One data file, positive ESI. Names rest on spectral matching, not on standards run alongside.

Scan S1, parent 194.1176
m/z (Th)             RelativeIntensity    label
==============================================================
79.0543              1                    C6H7+
89.0597              1
91.0544              1
93.0700              1
95.0490              1                    C6H7O+ (loss of C5H9NO)
96.0444              1
107.0491             4                    C7H7O+ (loss of C4H9NO)
107.0857             1
131.0706             2
135.0441             49                   C8H7O2+ (loss of C3H9N)
136.0476             6
136.0755             1
138.0662             3
148.0756             1
148.1122             3                    C10H14N+ (loss of CH2O2)
149.0600             1
149.0963             1
150.0915             2
166.0862             1
167.0818             3
170.9731             1
176.0704             3
176.1070             6
177.0658             1
177.0893             1
177.1026             1
178.0866             1
194.1178             100                  precursor
[M+H]+ of C11H15NO2; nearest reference CCCNC(C(=O)O)c1ccccc1, or a close isomer. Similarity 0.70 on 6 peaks. It comes off at 2.1 min.

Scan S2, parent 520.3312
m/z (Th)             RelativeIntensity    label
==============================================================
87.0441              10                   C4H7O2+
89.0598              100                  C4H9O2+ (*CCOCCO)
90.0630              4
95.0492              2
107.0706             2
131.0704             4                    C6H11O3+
133.0859             67                   C6H13O3+ (*CCOCCOCCO)
134.0892             6
175.0971             2                    C8H15O4+
177.1122             17                   C8H17O4+ (*CCOCCOCCOCCO)
178.1158             2
210.1103             9
221.1391             3                    C10H21O5+ (*CCOCCOCCOCCOCCO)
239.1486             1
283.1754             2
333.0956             2
333.1335             3
334.1292             2
447.3456             4
448.3518             2
459.2814             2
503.1539             2
503.3055             9                    C22H47O12+ (loss of NH3)
504.3133             3
Level 2: undecaethylene glycol | C22H46O12 | [M+NH4]+ | OCCOCCOCCOCCOCCOCCOCCOCCOCCOCCOCCO. Compound class: Organic oxygen compounds / Organooxygen compounds. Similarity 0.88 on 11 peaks. It comes off at 4.1 min.

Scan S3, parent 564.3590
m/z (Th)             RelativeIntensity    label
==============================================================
83.0493              1
86.0968              1
87.0440              11                   C4H7O2+
89.0598              100                  C4H9O2+
90.0633              2
95.0496              4
105.0696             1
107.0704             1
107.0857             2
109.0652             2
117.0024             1
119.0863             1
121.0651             1
131.0705             2                    C6H11O3+
131.0861             1
133.0859             64                   C6H13O3+
134.0900             2
145.1015             1
149.0609             2
151.0760             1
164.0716             2
165.0556             1
171.0811             1
173.0959             1
175.0971             2                    C8H15O4+
177.1124             19                   C8H17O4+
189.0919             1
203.1077             1
213.0909             1
221.1391             1                    C10H21O5+
292.0543             1
447.3495             5
529.2147             1
547.1748             1
547.3353             7                    C24H51O13+ (loss of NH3)
548.3358             2
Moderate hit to dodecaethylene glycol, OCCOCCOCCOCCOCCOCCOCCOCCOCCOCCOCCOCCO; C24H50O13 as [M+NH4]+. The formula is firmer than the structure. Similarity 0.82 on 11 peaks. It comes off at 4.2 min.

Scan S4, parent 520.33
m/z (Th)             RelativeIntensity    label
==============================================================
83.0495              1
87.0442              12                   C4H7O2+
89.0598              100                  C4H9O2+ (*CCOCCO)
90.0632              3
95.0493              2
107.0705             2
125.0596             1
131.0704             3                    C6H11O3+
131.0856             1
133.0860             65                   C6H13O3+ (*CCOCCOCCO)
134.0892             5
175.0971             2                    C8H15O4+
177.1123             19                   C8H17O4+ (*CCOCCOCCOCCO)
185.0962             2
221.1385             3                    C10H21O5+ (*CCOCCOCCOCCOCCO)
283.1750             1
447.3470             5
503.1880             3
503.3047             8                    C22H47O12+ (loss of NH3)
504.3084             3
[M+NH4]+, C22H46O12, OCCOCCOCCOCCOCCOCCOCCOCCOCCOCCOCCO, undecaethylene glycol [level 2]. Compound class: Organic oxygen compounds > Organooxygen compounds. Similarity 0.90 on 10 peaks. It comes off at 4.2 min.

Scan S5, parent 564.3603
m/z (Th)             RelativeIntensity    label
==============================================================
87.0441              12                   C4H7O2+
89.0598              100                  C4H9O2+ (*CCOCCO)
90.0632              5
107.0703             2
131.0703             3                    C6H11O3+
133.0859             63                   C6H13O3+ (*CCOCCOCCO)
134.0896             5
175.0965             2                    C8H15O4+
177.1122             20                   C8H17O4+ (*CCOCCOCCOCCO)
178.1156             2
221.1386             3                    C10H21O5+ (*CCOCCOCCOCCOCCO)
447.3460             3
547.3323             6                    C24H51O13+ (loss of NH3)
548.3369             3
Putatively dodecaethylene glycol (C24H50O13, [M+NH4]+): OCCOCCOCCOCCOCCOCCOCCOCCOCCOCCOCCOCCO. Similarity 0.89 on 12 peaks. It comes off at 4.3 min.

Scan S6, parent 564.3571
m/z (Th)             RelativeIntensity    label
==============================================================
87.0443              17                   C4H7O2+
89.0599              100                  C4H9O2+
90.0633              3
93.0701              2
95.0495              7
97.0646              3
103.0393             3
105.0702             3
107.0856             4
109.0651             3
113.0599             2
125.0599             2
131.0705             7                    C6H11O3+
133.0861             71                   C6H13O3+
134.0894             4
136.0759             3
147.1168             2
151.0755             2
157.0997             2
161.0606             3
163.0752             2
169.1005             2
177.1123             21                   C8H17O4+
185.0958             2
203.0708             2
209.0806             3
237.0920             2
277.1549             2
440.1155             2
447.3485             10
502.5552             2
511.1929             3
529.1728             2
547.2145             3
547.3314             6                    C24H51O13+ (loss of NH3)
548.3349             4
C24H50O13, [M+NH4]+: dodecaethylene glycol or an isomer (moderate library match). C(O)COCCOCCOCCOCCOCCOCCOCCOCCOCCOCCOCCO. Compound class: Organooxygen compounds. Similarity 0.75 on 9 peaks. It comes off at 4.5 min.

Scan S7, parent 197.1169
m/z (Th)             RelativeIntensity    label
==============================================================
79.0542              1                    C6H7+
81.0702              2                    C6H9+
91.0543              13                   C7H7+
93.0699              10                   C7H9+
95.0493              4                    C6H7O+
95.0857              2                    C7H11+
105.0700             8                    C8H9+ (loss of C3H8O3)
107.0856             38                   C8H11+ (loss of C3H6O3)
108.0890             4
109.0648             3                    C7H9O+ (loss of C4H8O2)
109.1013             5                    C8H13+ (loss of C3H4O3)
119.0855             4                    C9H11+ (loss of C2H6O3)
121.0649             5                    C8H9O+ (loss of C3H8O2)
123.0443             2                    C7H7O2+ (loss of C4H10O)
123.0804             1                    C8H11O+ (loss of C3H6O2)
123.1166             2                    C9H15+ (loss of C2H2O3)
133.1013             35                   C10H13+ (loss of CH2O2 + H2O)
134.1046             5
135.0806             2                    C9H11O+ (loss of C2H6O2)
135.1169             52                   C10H15+ (loss of CH2O3)
136.1202             7
137.0597             3                    C8H9O2+ (loss of C3H8O)
137.0963             5                    C9H13O+ (loss of C2H4O2)
138.0910             2
139.0755             1
144.9659             1
151.1119             6                    C10H15O+ (loss of CH2O2)
152.1061             2
153.1388             1
161.0963             29                   C11H13O+ (loss of 2 H2O)
162.0999             5
174.9853             9
179.1068             100                  C11H15O2+ (loss of H2O)
180.1107             17
180.1372             3
197.1174             80                   precursor
C11H16O3, seen as [M+H]+. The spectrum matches Loliolide, CC1(C)CC(O)CC2(C)OC(=O)C=C12 (MSI level 2). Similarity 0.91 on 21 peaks. It comes off at 4.6 min.

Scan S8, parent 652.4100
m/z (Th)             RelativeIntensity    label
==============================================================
87.0442              16                   C4H7O2+
89.0598              100                  C4H9O2+
90.0630              5
107.0705             2
131.0702             5                    C6H11O3+
133.0860             69                   C6H13O3+
134.0894             4
175.0960             3                    C8H15O4+
177.1122             17                   C8H17O4+
178.1158             3
221.1387             3                    C10H21O5+
283.1733             1
447.3461             3
448.3513             1
635.3867             3                    C28H59O15+ (loss of NH3)
Level 3: C28H58O15 | [M+NH4]+ | HO-PEG14-OH or isomer | C(COCCOCCOCCOCCOCCOCCOCCOCCOCCOCCOCCOCCO)OCCO. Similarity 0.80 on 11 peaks. It comes off at 4.6 min.

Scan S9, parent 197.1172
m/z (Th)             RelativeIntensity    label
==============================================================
79.0545              2                    C6H7+
81.0700              2                    C6H9+
83.0493              2                    C5H7O+
91.0542              5                    C7H7+
93.0700              11                   C7H9+
95.0492              3                    C6H7O+
95.0856              2                    C7H11+
105.0700             7                    C8H9+ (loss of C3H8O3)
107.0856             36                   C8H11+ (loss of C3H6O3)
108.0890             5
109.0650             4                    C7H9O+ (loss of C4H8O2)
109.1013             4                    C8H13+ (loss of C3H4O3)
113.0600             2                    C6H9O2+ (loss of C5H8O)
119.0857             6                    C9H11+ (loss of C2H6O3)
121.0648             4                    C8H9O+ (loss of C3H8O2)
123.0441             2                    C7H7O2+ (loss of C4H10O)
123.0808             3                    C8H11O+ (loss of C3H6O2)
123.1168             3                    C9H15+ (loss of C2H2O3)
124.0759             3
126.9553             2
133.1012             30                   C10H13+ (loss of CH2O2 + H2O)
134.1046             4
135.1168             53                   C10H15+ (loss of CH2O3)
136.1202             8
137.0598             3                    C8H9O2+ (loss of C3H8O)
137.0961             6                    C9H13O+ (loss of C2H4O2)
139.0754             3
151.0756             2                    C9H11O2+ (loss of C2H6O)
151.1117             7                    C10H15O+ (loss of CH2O2)
152.1071             3
161.0962             28                   C11H13O+ (loss of 2 H2O)
162.0996             5
174.9849             13
179.1068             100                  C11H15O2+ (loss of H2O)
180.1108             16
197.1172             98                   precursor
[M+H]+, C11H16O3, CC1(C)CC(O)CC2(C)OC(=O)C=C12, Loliolide [level 2]. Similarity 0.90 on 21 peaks. It comes off at 4.9 min.

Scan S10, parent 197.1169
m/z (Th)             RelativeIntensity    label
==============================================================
79.0544              1                    C6H7+
81.0702              1                    C6H9+
91.0543              4                    C7H7+
93.0699              10                   C7H9+
95.0493              3                    C6H7O+
95.0856              2                    C7H11+
105.0699             6                    C8H9+ (loss of C3H8O3)
107.0856             35                   C8H11+ (loss of C3H6O3)
108.0889             4
109.0648             2                    C7H9O+ (loss of C4H8O2)
109.1012             4                    C8H13+ (loss of C3H4O3)
119.0855             4                    C9H11+ (loss of C2H6O3)
121.0648             4                    C8H9O+ (loss of C3H8O2)
123.0440             2                    C7H7O2+ (loss of C4H10O)
123.1168             2                    C9H15+ (loss of C2H2O3)
133.1012             34                   C10H13+ (loss of CH2O2 + H2O)
134.1046             5
135.1168             54                   C10H15+ (loss of CH2O3)
136.1202             8
137.0599             2                    C8H9O2+ (loss of C3H8O)
137.0960             5                    C9H13O+ (loss of C2H4O2)
151.1118             5                    C10H15O+ (loss of CH2O2)
161.0962             28                   C11H13O+ (loss of 2 H2O)
162.0997             4
174.9852             3
179.1067             100                  C11H15O2+ (loss of H2O)
180.1101             17
197.1172             97                   precursor
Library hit: Loliolide; C11H16O3; [M+H]+; CC1(C)CC(O)CC2(C)OC(=O)C=C12. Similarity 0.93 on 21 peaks. It comes off at 5.0 min.

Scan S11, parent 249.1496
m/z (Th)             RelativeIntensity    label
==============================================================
87.0442              25                   C4H7O2+
91.0541              6                    C7H7+
93.0696              6                    C7H9+
105.0701             11                   C8H9+
107.0854             7                    C8H11+
109.0646             6                    C7H9O+
109.1013             11                   C8H13+
119.0854             11                   C9H11+
121.0645             6                    C8H9O+
121.1012             6                    C9H13+
123.0441             16                   C7H7O2+
123.0805             5                    C8H11O+
131.0854             7                    C10H11+
133.1012             14                   C10H13+
137.0960             5                    C9H13O+
143.0857             6                    C11H11+
145.1012             14                   C11H13+
147.0804             16                   C10H11O+
161.0957             12                   C11H13O+ (loss of C4H8O2)
161.1328             7                    C12H17+ (loss of C3H4O3)
163.0750             6                    C10H11O2+ (loss of C5H10O)
171.1172             6                    C13H15+ (loss of C2H6O3)
175.0751             6                    C11H11O2+ (loss of C4H10O)
184.9686             5
185.1325             7                    C14H17+ (loss of CH2O2 + H2O)
189.0911             6                    C12H13O2+ (loss of C3H8O)
189.1271             14                   C13H17O+ (loss of C2H4O2)
193.0861             7                    C11H13O3+ (loss of C4H8)
203.1060             17                   C13H15O2+ (loss of C2H6O)
203.1431             19                   C14H19O+ (loss of CH2O2)
208.9428             6
213.1272             12                   C15H17O+ (loss of 2 H2O)
226.9551             14
231.1376             23                   C15H19O2+ (loss of H2O)
232.1342             12
249.1474             100                  precursor
Ion C15H21O3+; neutral C15H20O3, RDBE 6; structure open. It comes off at 6.5 min.

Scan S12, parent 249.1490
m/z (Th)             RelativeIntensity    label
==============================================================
81.0700              9                    C6H9+
87.0442              9
93.0701              9                    C7H9+
95.0853              9                    C7H11+
105.0696             31                   C8H9+
107.0855             21                   C8H11+
109.0648             17                   C7H9O+
119.0853             20                   C9H11+
121.0647             9                    C8H9O+
121.1011             8                    C9H13+
133.0646             9                    C9H9O+
133.1013             18                   C10H13+
145.1009             28                   C11H13+
147.0803             18                   C10H11O+
151.0756             9                    C9H11O2+ (loss of C6H10O)
157.1012             18                   C12H13+ (loss of C3H8O3)
159.1161             15                   C12H15+ (loss of C3H6O3)
161.0968             15                   C11H13O+ (loss of C4H8O2)
161.1326             18                   C12H17+ (loss of C3H4O3)
171.1169             11                   C13H15+ (loss of C2H6O3)
175.0748             19                   C11H11O2+ (loss of C4H10O)
175.1120             9                    C12H15O+ (loss of C3H6O2)
185.1327             17                   C14H17+ (loss of CH2O2 + H2O)
189.1277             23                   C13H17O+ (loss of C2H4O2)
191.1065             9                    C12H15O2+ (loss of C3H6O)
193.0863             31
203.1059             18                   C13H15O2+ (loss of C2H6O)
203.1429             24                   C14H19O+ (loss of CH2O2)
203.9384             9
208.9435             9
213.1271             26                   C15H17O+ (loss of 2 H2O)
221.1529             8
226.9545             19
231.1016             8
231.1382             44                   C15H19O2+ (loss of H2O)
249.1479             100                  precursor
Level 3: C15H20O3 | [M+H]+ | parthenolide or isomer | C=C1C(=O)OC2C1CCC(C)=CCCC1(C)OC21 Could also be Terrecyclic Acid (C=C1C(=O)CC2C3CCC(C(=O)O)C12CC3(C)C). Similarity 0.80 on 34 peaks. It comes off at 7.1 min.

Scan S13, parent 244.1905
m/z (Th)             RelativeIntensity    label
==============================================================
79.0544              2
81.0700              10                   C6H9+
83.0857              9                    C6H11+
86.0601              1
93.0699              3
95.0855              8                    C7H11+
97.0648              3
97.1012              5                    C7H13+
100.0756             3
107.0855             7                    C8H11+
109.1012             2
110.0966             1
111.0804             3                    C7H11O+
114.0913             2
121.1011             6                    C9H13+
123.1168             2
124.1120             3
125.0961             2
128.1069             1
131.0855             2
135.1165             2
138.1276             2
163.1481             16                   C12H19+ (loss of CH7NO3)
164.1516             3
173.1325             5                    C13H17+ (loss of H9NO3)
180.1746             30                   C12H22N+ (loss of CH2O2 + H2O)
181.1587             6                    C12H21O+ (loss of CH5NO2)
181.1779             5
190.1590             2
191.1432             1
198.1851             6                    C12H24NO+ (loss of CH2O2)
208.1695             5
226.1803             100                  C13H24NO2+ (loss of H2O)
226.2168             8
227.1836             20
227.2203             1
[M+H]+ of N-Undecanoylglycine (C13H25NO3); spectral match. O=C(O)CNC(=O)CCCCCCCCCC Chain isomers are possible. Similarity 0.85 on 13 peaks. It comes off at 7.4 min.

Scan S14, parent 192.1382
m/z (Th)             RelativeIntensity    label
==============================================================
91.0543              3                    C7H7+ (*c1cccc(C)c1)
100.0757             7                    C5H10NO+ (*C(=O)N(CC)CC)
109.0648             3                    C7H9O+ (loss of C5H9N)
119.0492             100                  C8H7O+ (*C(=O)c1cccc(C)c1)
120.0525             11
192.1383             75                   precursor
C12H17NO, seen as [M+H]+. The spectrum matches DEET, CCN(CC)C(=O)c1cccc(C)c1 (MSI level 2). (Benzene and substituted derivatives). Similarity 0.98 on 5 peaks. It comes off at 7.7 min.

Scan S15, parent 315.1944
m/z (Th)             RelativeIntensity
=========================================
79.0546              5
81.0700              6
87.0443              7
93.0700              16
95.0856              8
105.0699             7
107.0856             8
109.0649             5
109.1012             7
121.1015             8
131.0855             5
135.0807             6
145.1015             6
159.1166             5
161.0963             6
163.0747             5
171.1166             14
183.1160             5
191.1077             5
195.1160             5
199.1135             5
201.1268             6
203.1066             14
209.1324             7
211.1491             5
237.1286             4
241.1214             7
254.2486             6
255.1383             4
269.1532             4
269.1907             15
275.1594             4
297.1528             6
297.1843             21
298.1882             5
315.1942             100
Unknown. It comes off at 9.3 min.

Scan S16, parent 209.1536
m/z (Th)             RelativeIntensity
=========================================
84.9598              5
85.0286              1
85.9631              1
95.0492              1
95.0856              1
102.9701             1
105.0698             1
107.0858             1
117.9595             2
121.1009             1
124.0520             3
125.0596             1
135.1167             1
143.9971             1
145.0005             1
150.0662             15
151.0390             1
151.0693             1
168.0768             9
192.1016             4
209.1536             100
Unknown. It comes off at 9.7 min.

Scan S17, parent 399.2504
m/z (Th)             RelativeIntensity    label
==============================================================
83.0857              24                   C6H11+
84.0890              2
89.0598              6
98.9842              16                   H4O4P+
101.0962             40                   C6H13O+
102.0995             3
121.0648             7
124.9999             6                    C2H6O4P+
133.0861             3
143.0105             16                   C2H8O5P+
165.0911             6
199.0730             100                  C6H16O5P+
200.0764             8
209.1176             2
225.0894             2                    C8H18O5P+
243.0989             3                    C8H20O6P+
271.1538             16
299.1612             37                   C12H28O6P+
300.1643             6
383.2797             1
399.2528             5                    precursor
Tentative: Tri(butoxyethyl)phosphate (C18H39O7P, [M+H]+), CCCCOCCOP(=O)(OCCOCCCC)OCCOCCCC, or a close isomer. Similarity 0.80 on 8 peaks. It comes off at 10.4 min.

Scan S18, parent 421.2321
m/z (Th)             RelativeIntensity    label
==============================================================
141.0887             2                    C6H14NaO2+
146.9819             37                   C2H5NaO4P+
147.9850             1
203.0443             7                    C6H13NaO4P+
204.0478             1
221.0552             12                   C6H15NaO5P+
222.0586             1
321.1436             31                   C12H27NaO6P+
322.1472             5
421.2328             100                  precursor
Putatively Tri(butoxyethyl)phosphate (C18H39O7P, [M+Na]+): CCCCOCCOP(=O)(OCCOCCCC)OCCOCCCC. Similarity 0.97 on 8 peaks. It comes off at 10.4 min.

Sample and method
Source given for the study: environmental samples
Instrument: Q Exactive
Preparation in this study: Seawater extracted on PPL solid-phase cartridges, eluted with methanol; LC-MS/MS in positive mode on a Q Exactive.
Extract: PPL solid-phase extraction
Material: seawater dissolved organic matter
Method: positive mode
Dataset: Marine DOM Hawaii K-Bay Survey
Repository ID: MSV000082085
